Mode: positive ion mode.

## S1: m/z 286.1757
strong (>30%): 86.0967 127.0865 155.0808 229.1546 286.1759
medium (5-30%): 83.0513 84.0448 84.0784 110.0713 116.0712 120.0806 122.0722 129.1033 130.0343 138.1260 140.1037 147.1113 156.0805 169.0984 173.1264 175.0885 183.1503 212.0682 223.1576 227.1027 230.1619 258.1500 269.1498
Likely formula C13H23N3O4 ([M+H]+, ion C13H24N3O4+). Likely class: Polypeptides. tR 0.9 min.
Peak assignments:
84.0448 C4H6NO+
86.0967 C5H12N+
110.0713 C5H8N3+
116.0712 C5H10NO2+
120.0806 C8H10N+
127.0865 C6H11N2O+
129.1033 C6H13N2O+
138.1260 C9H16N+
147.1113 C6H15N2O2+
155.0808 C7H11N2O2+
156.0805 C11H10N+
169.0984 C8H13N2O2+
173.1264 C8H17N2O2+
183.1503 C10H19N2O+
227.1027 C10H15N2O4+ loss of C3H9N
229.1546 C11H21N2O3+ loss of C2H3NO
269.1498 C13H21N2O4+ loss of NH3
286.1759 C13H24N3O4+ precursor
Possible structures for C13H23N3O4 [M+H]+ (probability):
0.23 Gly-Pro-Leu, CC(C)CC(NC(=O)C1CCCN1C(=O)CN)C(=O)O
0.22 Gly-Pro-Ile, CCC(C)C(NC(=O)C1CCCN1C(=O)CN)C(=O)O
0.55 other

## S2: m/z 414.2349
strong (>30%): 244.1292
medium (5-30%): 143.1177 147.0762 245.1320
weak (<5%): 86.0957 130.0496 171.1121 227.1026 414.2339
Likely formula C18H31N5O6 ([M+H]+, ion C18H32N5O6+). tR 0.9 min.
Peak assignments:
130.0496 C5H8NO3+
143.1177 C7H15N2O+
147.0762 C5H11N2O3+
244.1292 C10H18N3O4+
414.2339 C18H32N5O6+ precursor
Possible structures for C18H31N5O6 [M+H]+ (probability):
0.11 CCC(C)C(NC(=O)CN)C(=O)N1CCCC1C(=O)NC(CCC(N)=O)C(=O)O (in silico)
0.05 CC(C)CC(NC(=O)CN)C(=O)N1CCCC1C(=O)NC(CCC(N)=O)C(=O)O (in silico)
0.84 other

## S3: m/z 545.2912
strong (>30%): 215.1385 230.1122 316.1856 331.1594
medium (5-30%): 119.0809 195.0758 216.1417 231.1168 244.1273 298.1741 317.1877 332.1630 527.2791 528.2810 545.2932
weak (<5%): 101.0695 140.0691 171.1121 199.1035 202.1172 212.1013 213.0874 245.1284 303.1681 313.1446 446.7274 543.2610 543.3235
Likely formula C23H40N6O9 ([M+H]+, ion C23H41N6O9+). tR 1.0 min.
Peak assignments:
119.0809 C4H11N2O2+
171.1121 C8H15N2O2+
195.0758 C9H11N2O3+
215.1385 C10H19N2O3+
230.1122 C9H16N3O4+
244.1273 C10H18N3O4+
316.1856 C14H26N3O5+
527.2791 C23H39N6O8+ loss of H2O
545.2932 C23H41N6O9+ precursor
Possible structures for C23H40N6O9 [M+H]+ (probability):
0.22 CC(C)C(NC(=O)C1CCCN1C(=O)C(NC(=O)C(CCC(N)=O)NC(=O)C(N)C(C)O)C(C)O)C(=O)O (in silico)
0.78 other

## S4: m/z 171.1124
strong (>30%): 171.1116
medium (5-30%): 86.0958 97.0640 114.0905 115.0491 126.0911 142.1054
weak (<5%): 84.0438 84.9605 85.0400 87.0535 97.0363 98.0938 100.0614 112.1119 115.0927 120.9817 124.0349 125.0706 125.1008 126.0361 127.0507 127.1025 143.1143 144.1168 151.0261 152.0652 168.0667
Likely formula C8H14N2O2 ([M+H]+, ion C8H15N2O2+). Likely class: Carboxylic acids and derivatives. tR 1.0 min.
Peak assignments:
84.0438 C4H6NO+ loss of C4H9NO
85.0400 C3H5N2O+ loss of C5H10O
86.0958 C5H12N+ loss of C3H3NO2
87.0535 C3H7N2O+ loss of C5H8O
97.0640 C6H9O+ loss of C2H6N2O
112.1119 C7H14N+ loss of CHNO2
114.0905 C6H12NO+ loss of C2H3NO
115.0491 C4H7N2O2+ loss of C4H8
125.0706 C6H9N2O+ loss of C2H6O
126.0911 C7H12NO+ loss of CH3NO
127.0507 C5H7N2O2+ loss of C3H8
171.1116 C8H15N2O2+ precursor
Possible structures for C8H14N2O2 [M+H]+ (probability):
0.35 3-(2-methylpropyl)piperazine-2,5-dione, CC(C)CC1NC(=O)CNC1=O
0.15 CCC(C)C1NC(=O)CNC1=O
0.50 other

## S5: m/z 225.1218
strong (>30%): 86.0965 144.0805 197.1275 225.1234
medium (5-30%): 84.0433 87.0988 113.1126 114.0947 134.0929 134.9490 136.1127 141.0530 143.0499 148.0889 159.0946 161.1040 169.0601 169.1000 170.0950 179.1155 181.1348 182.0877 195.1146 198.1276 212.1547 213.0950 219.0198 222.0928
Composition C11H17N2O3+; not identified further. tR 1.1 min.
Peak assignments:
84.0433 C4H6NO+
86.0965 C5H12N+
136.1127 C9H14N+ loss of C2H3NO3
141.0530 C7H9O3+ loss of C4H8N2
143.0499 C10H7O+ loss of CH10N2O2
144.0805 C10H10N+ loss of CH7NO3
169.0601 C7H9N2O3+ loss of C4H8
181.1348 C10H17N2O+ loss of CO2
197.1275 C10H17N2O2+ loss of CO
225.1234 C11H17N2O3+ precursor
Possible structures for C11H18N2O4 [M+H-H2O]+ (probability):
0.17 Pyroglutamylleucine, CC(C)CC(NC(=O)C1CCC(=O)N1)C(=O)O
0.06 CC(C)CC1NC(=O)C(CCC(=O)O)NC1=O
0.04 3-(5-butan-2-yl-3,6-dioxopiperazin-2-yl)propanoic acid, CCC(C)C1NC(=O)C(CCC(=O)O)NC1=O
0.73 other

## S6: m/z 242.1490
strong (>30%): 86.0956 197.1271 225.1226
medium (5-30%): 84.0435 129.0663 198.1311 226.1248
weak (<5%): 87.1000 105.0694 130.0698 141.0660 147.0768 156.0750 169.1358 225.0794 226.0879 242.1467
Composition C11H20N3O3+; not identified further. tR 1.1 min.
Peak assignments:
84.0435 C4H6NO+
86.0956 C5H12N+
129.0663 C5H9N2O2+
197.1271 C10H17N2O2+ loss of CH3NO
225.1226 C11H17N2O3+ loss of NH3
242.1467 C11H20N3O3+ precursor

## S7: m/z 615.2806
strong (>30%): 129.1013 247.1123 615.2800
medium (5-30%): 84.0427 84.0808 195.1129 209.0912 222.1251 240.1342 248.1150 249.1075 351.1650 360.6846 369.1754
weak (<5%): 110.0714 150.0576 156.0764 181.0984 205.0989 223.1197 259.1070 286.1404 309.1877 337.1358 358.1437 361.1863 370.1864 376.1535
Likely formula C26H42N6O9S ([M+H]+, ion C26H43N6O9S+). tR 1.2 min.
Peak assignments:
84.0808 C5H10N+
129.1013 C6H13N2O+
150.0576 C5H12NO2S+
156.0764 C6H10N3O2+
195.1129 C10H15N2O2+
209.0912 C10H13N2O3+
240.1342 C11H18N3O3+
615.2800 C26H43N6O9S+ precursor
Possible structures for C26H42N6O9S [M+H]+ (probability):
0.23 CSCCC(NC(=O)C1CCCN1C(=O)C(CCC(=O)O)NC(=O)C(CCCCN)NC(=O)C1CCC(=O)N1)C(=O)O (in silico)
0.77 other

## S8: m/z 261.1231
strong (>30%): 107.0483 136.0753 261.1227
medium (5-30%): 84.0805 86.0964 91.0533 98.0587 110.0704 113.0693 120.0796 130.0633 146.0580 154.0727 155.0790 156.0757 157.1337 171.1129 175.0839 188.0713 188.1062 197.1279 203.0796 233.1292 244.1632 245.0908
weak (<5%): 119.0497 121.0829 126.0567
Composition C14H17N2O3+; not identified further. May be an in-source fragment. tR 1.3 min.
Peak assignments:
84.0805 C5H10N+
86.0964 C5H12N+
91.0533 C7H7+
98.0587 C5H8NO+
107.0483 C7H7O+
113.0693 C5H9N2O+
119.0497 C8H7O+
120.0796 C8H10N+
130.0633 C9H8N+
136.0753 C8H10NO+
146.0580 C9H8NO+
188.0713 C11H10NO2+ loss of C3H7NO
188.1062 C12H14NO+ loss of C2H3NO2
203.0796 C11H11N2O2+ loss of C3H6O
233.1292 C13H17N2O2+ loss of CO
245.0908 C13H13N2O3+ loss of CH4
261.1227 C14H17N2O3+ precursor

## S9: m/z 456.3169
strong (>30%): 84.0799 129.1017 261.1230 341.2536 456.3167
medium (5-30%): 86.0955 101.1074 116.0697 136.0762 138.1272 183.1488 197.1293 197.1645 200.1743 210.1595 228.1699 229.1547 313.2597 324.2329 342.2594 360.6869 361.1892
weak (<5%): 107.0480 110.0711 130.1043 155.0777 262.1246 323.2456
Likely formula C22H41N5O5 ([M+H]+, ion C22H42N5O5+). tR 1.4 min.
Peak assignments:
84.0799 C5H10N+
86.0955 C5H12N+
101.1074 C5H13N2+
107.0480 C7H7O+
110.0711 C5H8N3+
116.0697 C5H10NO2+
129.1017 C6H13N2O+
136.0762 C8H10NO+
138.1272 C9H16N+
183.1488 C10H19N2O+
197.1293 C10H17N2O2+
197.1645 C11H21N2O+
200.1743 C10H22N3O+
210.1595 C11H20N3O+
228.1699 C11H22N3O2+
229.1547 C11H21N2O3+
313.2597 C16H33N4O2+
323.2456 C17H31N4O2+
341.2536 C17H33N4O3+
456.3167 C22H42N5O5+ precursor
Possible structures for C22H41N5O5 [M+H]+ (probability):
0.09 CC(C)CC(NC(=O)C(NC(=O)C(N)CCCCN)C(C)C)C(=O)N1CCCC1C(=O)O (in silico)
0.03 CCC(C)C(NC(=O)C(NC(=O)C(N)CCCCN)C(C)C)C(=O)N1CCCC1C(=O)O (in silico)
0.88 other

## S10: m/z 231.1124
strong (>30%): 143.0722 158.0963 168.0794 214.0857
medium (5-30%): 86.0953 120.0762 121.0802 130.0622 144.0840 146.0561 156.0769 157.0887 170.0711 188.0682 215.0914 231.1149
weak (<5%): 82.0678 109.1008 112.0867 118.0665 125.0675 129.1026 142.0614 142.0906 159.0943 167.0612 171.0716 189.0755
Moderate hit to Tetrahydroharman-3-carboxylic acid, CC1NC(C(=O)O)Cc2c1[nH]c1ccccc21; C13H14N2O2 as [M+H]+. The formula is firmer than the structure. tR 1.7 min.
Peak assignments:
118.0665 C8H8N+
158.0963 C11H12N+ loss of C2H3NO2
168.0794 C12H10N+ loss of CH5NO2
188.0682 C11H10NO2+ loss of C2H5N
214.0857 C13H12NO2+ loss of NH3
231.1149 C13H15N2O2+ precursor

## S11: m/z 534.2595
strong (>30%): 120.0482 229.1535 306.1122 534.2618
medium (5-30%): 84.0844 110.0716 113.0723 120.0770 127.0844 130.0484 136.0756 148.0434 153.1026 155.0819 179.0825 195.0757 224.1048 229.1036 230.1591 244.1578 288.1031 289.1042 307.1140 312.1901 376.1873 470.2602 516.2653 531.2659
Likely formula C22H39N5O8S ([M+H]+, ion C22H40N5O8S+). tR 1.8 min.
Peak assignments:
110.0716 C5H8N3+
113.0723 C5H9N2O+
120.0482 C4H10NOS+
120.0770 C3H10N3O2+
136.0756 C8H10NO+
148.0434 C5H10NO2S+
153.1026 C8H13N2O+
155.0819 C7H11N2O2+
195.0757 C9H11N2O3+
229.1535 C11H21N2O3+
244.1578 C10H22N5S+
306.1122 C11H20N3O5S+
534.2618 C22H40N5O8S+ precursor

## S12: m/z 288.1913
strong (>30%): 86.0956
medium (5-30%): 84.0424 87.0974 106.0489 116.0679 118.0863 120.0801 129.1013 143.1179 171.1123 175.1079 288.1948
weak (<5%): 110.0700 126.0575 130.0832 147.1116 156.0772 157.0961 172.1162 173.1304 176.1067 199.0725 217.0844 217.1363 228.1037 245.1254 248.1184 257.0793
Likely formula C13H25N3O4 ([M+H]+, ion C13H26N3O4+). tR 2.0 min.
Peak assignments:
86.0956 C5H12N+
106.0489 C3H8NO3+
118.0863 C5H12NO2+
120.0801 C8H10N+
129.1013 C6H13N2O+
143.1179 C7H15N2O+
171.1123 C8H15N2O2+
175.1079 C7H15N2O3+
Possible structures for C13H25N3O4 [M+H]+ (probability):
0.28 Leu-Gly-Val, CC(C)CC(N)C(=O)NCC(=O)NC(C(=O)O)C(C)C
0.17 Ile-Gly-Val, CCC(C)C(N)C(=O)NCC(=O)NC(C(=O)O)C(C)C
0.55 other

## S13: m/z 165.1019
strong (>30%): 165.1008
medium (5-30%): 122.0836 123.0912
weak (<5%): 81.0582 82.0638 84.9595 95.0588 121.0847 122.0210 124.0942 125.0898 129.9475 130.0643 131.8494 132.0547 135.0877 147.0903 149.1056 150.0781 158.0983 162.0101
Likely formula C9H12N2O ([M+H]+, ion C9H13N2O+). tR 2.0 min.
Peak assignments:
123.0912 C7H11N2+ loss of C2H2O
147.0903 C9H11N2+ loss of H2O
165.1008 C9H13N2O+ precursor

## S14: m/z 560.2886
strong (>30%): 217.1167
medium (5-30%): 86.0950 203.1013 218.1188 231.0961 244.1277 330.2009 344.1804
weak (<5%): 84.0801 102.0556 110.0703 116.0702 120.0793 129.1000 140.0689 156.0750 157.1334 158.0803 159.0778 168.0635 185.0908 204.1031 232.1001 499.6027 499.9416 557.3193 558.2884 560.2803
Likely formula C24H41N5O10 ([M+H]+, ion C24H42N5O10+). Likely class: Polypeptides. tR 2.3 min.
Peak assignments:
84.0801 C5H10N+
86.0950 C5H12N+
110.0703 C5H8N3+
185.0908 C8H13N2O3+
203.1013 C8H15N2O4+
217.1167 C9H17N2O4+
231.0961 C9H15N2O5+
244.1277 C10H18N3O4+
344.1804 C15H26N3O6+
Possible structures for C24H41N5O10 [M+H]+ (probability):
0.12 CCC(C)C(NC(=O)C(CCC(=O)O)NC(=O)C(N)C(C)O)C(=O)N1CCCC1C(=O)NC(C(=O)O)C(C)O (in silico)
0.07 CC(C)CC(NC(=O)C(CCC(=O)O)NC(=O)C(N)C(C)O)C(=O)N1CCCC1C(=O)NC(C(=O)O)C(C)O (in silico)
0.81 other

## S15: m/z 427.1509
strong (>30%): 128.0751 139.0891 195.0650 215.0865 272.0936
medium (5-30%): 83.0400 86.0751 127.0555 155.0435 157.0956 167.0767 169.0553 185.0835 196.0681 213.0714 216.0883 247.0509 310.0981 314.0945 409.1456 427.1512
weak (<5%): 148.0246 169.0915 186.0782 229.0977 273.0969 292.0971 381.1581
Unassigned. tR 2.4 min.

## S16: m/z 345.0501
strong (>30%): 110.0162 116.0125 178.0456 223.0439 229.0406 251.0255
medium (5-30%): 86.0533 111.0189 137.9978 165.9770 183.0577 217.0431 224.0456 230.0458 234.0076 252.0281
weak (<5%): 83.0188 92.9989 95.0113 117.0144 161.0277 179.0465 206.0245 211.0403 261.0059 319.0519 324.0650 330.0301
Not annotated. tR 2.6 min.

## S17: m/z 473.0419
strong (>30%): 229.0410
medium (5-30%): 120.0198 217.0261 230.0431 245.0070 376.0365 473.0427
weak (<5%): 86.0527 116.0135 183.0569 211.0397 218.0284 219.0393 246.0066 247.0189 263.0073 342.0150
Unassigned. tR 2.7 min.

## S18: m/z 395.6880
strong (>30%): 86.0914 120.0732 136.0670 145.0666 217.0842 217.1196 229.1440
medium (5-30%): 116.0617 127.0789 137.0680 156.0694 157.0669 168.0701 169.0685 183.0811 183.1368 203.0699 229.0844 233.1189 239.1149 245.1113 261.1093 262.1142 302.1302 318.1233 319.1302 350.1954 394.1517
Not annotated. tR 2.8 min.

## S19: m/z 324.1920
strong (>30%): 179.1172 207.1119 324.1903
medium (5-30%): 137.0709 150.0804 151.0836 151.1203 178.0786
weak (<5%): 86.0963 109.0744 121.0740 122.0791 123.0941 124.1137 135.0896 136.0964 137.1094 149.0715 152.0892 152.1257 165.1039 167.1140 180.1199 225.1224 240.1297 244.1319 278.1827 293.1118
Likely formula C16H25N3O4 ([M+H]+, ion C16H26N3O4+). tR 3.0 min.
Peak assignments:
86.0963 C5H12N+
109.0744 C6H9N2+
136.0964 C5H14NO3+
137.0709 C7H9N2O+
179.1172 C10H15N2O+
207.1119 C11H15N2O2+
225.1224 C11H17N2O3+ loss of C5H9NO
324.1903 C16H26N3O4+ precursor

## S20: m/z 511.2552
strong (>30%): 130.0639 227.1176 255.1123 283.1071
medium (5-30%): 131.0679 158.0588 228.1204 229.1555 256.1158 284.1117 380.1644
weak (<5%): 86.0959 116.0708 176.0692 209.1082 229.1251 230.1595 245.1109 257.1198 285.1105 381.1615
Likely formula C27H34N4O6 ([M+H]+, ion C27H35N4O6+). tR 3.0 min.
Peak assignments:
130.0639 C9H8N+
158.0588 C10H8NO+
227.1176 C14H15N2O+
229.1555 C11H21N2O3+
255.1123 C15H15N2O2+
283.1071 C16H15N2O3+
380.1644 C26H22NO2+

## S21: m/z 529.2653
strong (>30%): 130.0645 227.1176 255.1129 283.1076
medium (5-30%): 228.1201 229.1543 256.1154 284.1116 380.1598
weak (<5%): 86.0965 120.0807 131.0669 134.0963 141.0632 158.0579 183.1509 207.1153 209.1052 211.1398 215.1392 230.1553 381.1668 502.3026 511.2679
Composition C27H37N4O7+; not identified further. This ion alone may not settle the call. tR 3.0 min.
Peak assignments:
130.0645 C9H8N+
227.1176 C14H15N2O+
229.1543 C11H21N2O3+
255.1129 C15H15N2O2+
283.1076 C16H15N2O3+

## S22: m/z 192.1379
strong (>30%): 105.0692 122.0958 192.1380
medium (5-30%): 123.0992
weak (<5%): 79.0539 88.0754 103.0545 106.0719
Likely formula C12H17NO ([M+H]+, ion C12H18NO+). tR 3.1 min.
Peak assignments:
79.0539 C6H7+
105.0692 C8H9+ loss of C4H9NO
122.0958 C8H12N+ loss of C4H6O
192.1380 C12H18NO+ precursor
Possible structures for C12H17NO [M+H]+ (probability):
0.24 N-Phenethylisobutyramide, CC(C)C(=O)NCCc1ccccc1
0.13 C4 0 N-Acyl 2-phenylethylamine, CCCC(=O)NCCc1ccccc1
0.63 other

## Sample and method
Study organism: Escherichia coli
Acquired on: maXis 4G
Study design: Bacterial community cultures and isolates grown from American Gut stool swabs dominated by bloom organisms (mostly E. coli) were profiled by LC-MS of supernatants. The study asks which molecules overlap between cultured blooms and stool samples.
Material: culture supernatant
Extract: solid-phase extraction, methanol eluate
Medium: tryptic soy broth
Study: AMG Bloom Attack
Tags: bacteria, cultures, bloom
MassIVE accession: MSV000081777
